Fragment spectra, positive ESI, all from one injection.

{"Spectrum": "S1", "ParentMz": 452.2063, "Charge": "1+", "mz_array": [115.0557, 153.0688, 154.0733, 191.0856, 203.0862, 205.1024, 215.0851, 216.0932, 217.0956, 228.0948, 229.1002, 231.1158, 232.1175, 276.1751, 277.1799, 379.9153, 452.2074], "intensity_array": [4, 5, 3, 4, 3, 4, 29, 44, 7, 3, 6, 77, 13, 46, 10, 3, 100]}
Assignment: Ion formula C26H30NO6+; adduct and structure open. Confidence 0.91. RT 264 s.
Peak assignments: m/z 231.1158 C18H15+; m/z 229.1002 C18H13+; m/z 216.0932 C17H12+•; m/z 215.0851 C17H11+; m/z 191.0856 C15H11+; m/z 153.0688 C12H9+

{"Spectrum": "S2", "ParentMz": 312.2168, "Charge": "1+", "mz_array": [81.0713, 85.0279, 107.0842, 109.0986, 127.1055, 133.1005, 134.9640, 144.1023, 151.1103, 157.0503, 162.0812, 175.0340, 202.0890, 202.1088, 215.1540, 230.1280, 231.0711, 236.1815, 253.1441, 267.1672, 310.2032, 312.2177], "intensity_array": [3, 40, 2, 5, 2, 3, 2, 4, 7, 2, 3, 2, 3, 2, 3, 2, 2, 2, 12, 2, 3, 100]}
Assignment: Fragments are those of a acylcarnitine. Mass fits CAR 10:2, C17H29NO4, as [M+H]+. RT 276 s.
Peak assignments: m/z 312.2177 C17H30NO4+ (precursor); m/z 144.1023 C7H14NO2+; m/z 133.1005 C10H13+; m/z 85.0279 C4H5O2+

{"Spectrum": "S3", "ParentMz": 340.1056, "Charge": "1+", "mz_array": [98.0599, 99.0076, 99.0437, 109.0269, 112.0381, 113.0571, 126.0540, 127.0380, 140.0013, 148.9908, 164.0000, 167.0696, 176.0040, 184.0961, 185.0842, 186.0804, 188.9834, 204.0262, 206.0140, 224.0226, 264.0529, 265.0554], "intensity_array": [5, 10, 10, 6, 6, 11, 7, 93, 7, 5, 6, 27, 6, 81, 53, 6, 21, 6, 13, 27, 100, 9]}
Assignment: [M+H]+ of C12H21NO8S: topiramate, CC1(C)OC2COC3(COS(N)(=O)=O)OC(C)(C)OC3C2O1, or an isomer much like it. Likely class: Dioxolopyrans. Confidence 0.97. RT 244 s.
Peak assignments: m/z 264.0529 C9H14NO6S+ (loss of C3H8O2); m/z 224.0226 C6H10NO6S+; m/z 184.0961 C9H14NO3+; m/z 167.0696 C9H11O3+; m/z 164.0000 C4H6NO4S+; m/z 148.9908 C4H5O4S+; m/z 140.0013 C2H6NO4S+; m/z 127.0380 C6H7O3+; m/z 126.0540 C6H8NO2+; m/z 112.0381 C5H6NO2+; m/z 99.0437 C5H7O2+; m/z 99.0076 C4H3O3+; m/z 98.0599 C5H8NO+
Candidates for C12H21NO8S [M+H]+, with the chance of each: topiramate, CC1(C)OC2COC3(COS(N)(=O)=O)OC(C)(C)OC3C2O1 0.42; CC1(C)OC2CC3OC(C)(C)OC3(COS(N)(=O)=O)OC2O1 0.07; CCC1OC2COC3(COS(N)(=O)=O)OC(C)(C)OC3C2O1 0.04; CC1(C)OC2COC3(COC(C)(C)O3)C(OS(N)(=O)=O)C2O1 0.04; CC1(C)OCC(C2OC3OC(C)(C)OC3C2OS(N)(=O)=O)O1 0.04; something else 0.39

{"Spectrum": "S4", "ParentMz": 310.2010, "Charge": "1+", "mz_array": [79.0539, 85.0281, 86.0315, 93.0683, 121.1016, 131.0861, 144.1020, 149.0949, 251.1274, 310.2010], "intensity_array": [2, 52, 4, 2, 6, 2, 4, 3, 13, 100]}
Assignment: acylcarnitine; CAR 10:3; C17H27NO4; [M+H]+. Double-bond position and branching are not determined. RT 265 s.
Peak assignments: m/z 310.2010 C17H28NO4+ (precursor); m/z 251.1274 C14H19O4+ (loss of C3H9N); m/z 149.0949 C10H13O+; m/z 144.1020 C7H14NO2+; m/z 121.1016 C9H13+; m/z 85.0281 C4H5O2+

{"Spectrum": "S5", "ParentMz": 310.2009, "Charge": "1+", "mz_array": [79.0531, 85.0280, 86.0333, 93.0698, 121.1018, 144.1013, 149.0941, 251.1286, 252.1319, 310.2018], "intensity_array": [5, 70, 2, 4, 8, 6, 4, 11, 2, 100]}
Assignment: [M+H]+ of CAR 10:3, C17H27NO4 (rule-based lipid annotation). RT 266 s.
Peak assignments: m/z 310.2018 C17H28NO4+ (precursor); m/z 144.1013 C7H14NO2+; m/z 121.1018 C9H13+; m/z 93.0698 C7H9+; m/z 85.0280 C4H5O2+; m/z 79.0531 C6H7+

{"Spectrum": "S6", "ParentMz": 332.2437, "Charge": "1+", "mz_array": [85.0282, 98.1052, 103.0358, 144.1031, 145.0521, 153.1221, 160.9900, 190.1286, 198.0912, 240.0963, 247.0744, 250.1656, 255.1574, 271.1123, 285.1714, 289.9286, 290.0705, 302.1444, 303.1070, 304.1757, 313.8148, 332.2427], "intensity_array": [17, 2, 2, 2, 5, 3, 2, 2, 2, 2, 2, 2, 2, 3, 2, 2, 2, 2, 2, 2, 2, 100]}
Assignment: CAR 10:0;O, C17H33NO5, [M+H]+; acylcarnitine by its class-specific fragments. RT 273 s.
Peak assignments: m/z 332.2427 C17H34NO5+ (precursor); m/z 85.0282 C4H5O2+

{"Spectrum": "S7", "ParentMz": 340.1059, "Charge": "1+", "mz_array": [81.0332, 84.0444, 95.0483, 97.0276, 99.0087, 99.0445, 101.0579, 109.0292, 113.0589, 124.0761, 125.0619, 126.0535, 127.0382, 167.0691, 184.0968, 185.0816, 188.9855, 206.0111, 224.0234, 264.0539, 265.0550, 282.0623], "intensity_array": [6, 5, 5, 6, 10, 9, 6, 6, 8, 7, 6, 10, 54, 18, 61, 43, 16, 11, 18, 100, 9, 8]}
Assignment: [M+H]+ of C12H21NO8S: topiramate, CC1(C)OC2COC3(COS(N)(=O)=O)OC(C)(C)OC3C2O1, or an isomer much like it. Likely class: Dioxolopyrans. Confidence 0.98. RT 245 s.
Peak assignments: m/z 264.0539 C9H14NO6S+ (loss of C3H8O2); m/z 206.0111 C6H8NO5S+; m/z 184.0968 C9H14NO3+; m/z 167.0691 C9H11O3+; m/z 127.0382 C6H7O3+; m/z 124.0761 C7H10NO+; m/z 113.0589 C6H9O2+; m/z 99.0445 C5H7O2+; m/z 97.0276 C5H5O2+; m/z 95.0483 C6H7O+; m/z 84.0444 C4H6NO+; m/z 81.0332 C5H5O+
Candidates for C12H21NO8S [M+H]+, with the chance of each: topiramate, CC1(C)OC2COC3(COS(N)(=O)=O)OC(C)(C)OC3C2O1 0.42; CC1(C)OC2CC3OC(C)(C)OC3(COS(N)(=O)=O)OC2O1 0.07; CCC1OC2COC3(COS(N)(=O)=O)OC(C)(C)OC3C2O1 0.04; CC1(C)OC2COC3(COC(C)(C)O3)C(OS(N)(=O)=O)C2O1 0.04; CC1(C)OCC(C2OC3OC(C)(C)OC3C2OS(N)(=O)=O)O1 0.04; something else 0.39

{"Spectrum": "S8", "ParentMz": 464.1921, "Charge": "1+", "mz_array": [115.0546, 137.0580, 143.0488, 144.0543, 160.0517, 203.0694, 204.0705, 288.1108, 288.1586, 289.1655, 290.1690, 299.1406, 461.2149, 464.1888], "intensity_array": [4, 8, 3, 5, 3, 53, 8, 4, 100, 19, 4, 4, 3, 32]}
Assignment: C23H30NO9+; most likely C23H29NO9 as [M+H]+. No structure assigned. Likely class: Organooxygen compounds. Confidence 0.92. RT 260 s.
Peak assignments: m/z 464.1888 C23H30NO9+ (precursor); m/z 288.1586 C17H22NO3+; m/z 203.0694 C12H11O3+; m/z 115.0546 C9H7+
Candidates for C23H29NO9 [M+H]+, with the chance of each: COc1cc(C=CC=CC(=O)N2CCCCC2)ccc1OC1OC(C(=O)O)C(O)C(O)C1O (in silico) 0.20; something else 0.80

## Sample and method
Organism or sample type: Homo sapiens
Mass spectrometer: maXis 4G
Preparation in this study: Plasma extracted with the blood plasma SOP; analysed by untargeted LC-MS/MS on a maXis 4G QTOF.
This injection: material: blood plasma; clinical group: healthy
Project: Nobel twin study blood plasma
